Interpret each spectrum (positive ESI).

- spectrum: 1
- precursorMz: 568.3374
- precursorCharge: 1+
86.0968: 10 C5H12N+
104.1076: 32 C5H14NO+
125.0006: 7
184.0727: 100 C5H15NO4P+
185.0755: 5
361.2765: 5
507.2478: 43
508.2504: 11
566.3272: 8
568.3397: 21 C30H51NO7P+ precursor
//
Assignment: [M+H]+ of LPC 22:6, C30H50NO7P (rule-based lipid annotation). Elutes at 380 s.

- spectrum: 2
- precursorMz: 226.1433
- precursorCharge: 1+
67.0548: 9 C5H7+
76.0389: 4 C2H6NO2+
79.0558: 3
81.0703: 22 C6H9+
93.0696: 4
94.0793: 3
95.0875: 3
105.0701: 4 C8H9+
107.0842: 5 C8H11+
109.0653: 3
109.1010: 100 C8H13+
110.1048: 10
119.0618: 3
123.1162: 15 C9H15+
133.1019: 4
//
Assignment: Composition C12H20NO3+; not identified further. Likely class: Carboxylic acids and derivatives. Elutes at 180 s.

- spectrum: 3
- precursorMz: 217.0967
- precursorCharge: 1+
103.0543: 4
115.0539: 5 C9H7+
117.0554: 5
118.0657: 13 C8H8N+ loss of C4H5NO2
129.0593: 4
130.0651: 73 C9H8N+ loss of C3H5NO2
131.0710: 14
132.0817: 4
143.0713: 12
144.0801: 94 C10H10N+ loss of C2H3NO2
145.0757: 32 C9H9N2+ loss of C3H4O2
146.0615: 4
146.0952: 18 C10H12N+ loss of C2HNO2
154.0644: 34 C11H8N+ loss of CH5NO2
155.0598: 26 C10H7N2+ loss of C2H6O2
156.0689: 17
157.0747: 11 C10H9N2+ loss of C2H4O2
158.0834: 100 C10H10N2+•
159.0854: 6
169.0754: 6 C11H9N2+ loss of CH4O2
170.0811: 4
171.0909: 29 C11H11N2+ loss of CH2O2
172.0972: 5
173.1066: 35 C11H13N2+ loss of CO2
184.0627: 55 C11H8N2O+•
185.0667: 9
199.0861: 9 C12H11N2O+ loss of H2O
202.0727: 7
//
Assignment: Ion formula probably C12H13N2O2+. Elutes at 157 s.

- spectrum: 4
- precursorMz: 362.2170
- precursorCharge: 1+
85.0285: 47 C4H5O2+
95.0492: 3 C6H7O+
95.0857: 51 C7H11+
96.0902: 3
109.1013: 22 C8H13+
110.1076: 4
119.0863: 3
121.1018: 4
127.0748: 6 C7H11O2+
137.0957: 60 C9H13O+
138.0983: 4
139.0750: 31 C8H11O2+
141.0928: 4
144.1017: 20 C7H14NO2+
147.0788: 9
152.0566: 3
155.1052: 24 C9H15O2+
165.0900: 67 C10H13O2+
166.0936: 5
183.1015: 25 C10H15O3+
201.1100: 8
229.1053: 8 C11H17O5+
239.1279: 59
240.1335: 6
267.1217: 3 C14H19O5+ loss of C3H13NO2
285.1313: 3 C14H21O6+ loss of C3H11NO
288.1808: 8 C14H26NO5+ loss of C3H6O2
362.2166: 100 C17H32NO7+ precursor
//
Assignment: [M+H]+ of CAR 10:1;O3, C17H31NO7. Elutes at 154 s.

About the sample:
Source: Mus musculus
Mass spectrometer: impact
Preparation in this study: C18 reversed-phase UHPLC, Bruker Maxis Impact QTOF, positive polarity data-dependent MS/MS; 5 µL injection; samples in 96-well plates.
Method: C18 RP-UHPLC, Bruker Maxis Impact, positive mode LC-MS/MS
Keywords: GNPS, Metabolomics, mus musculus
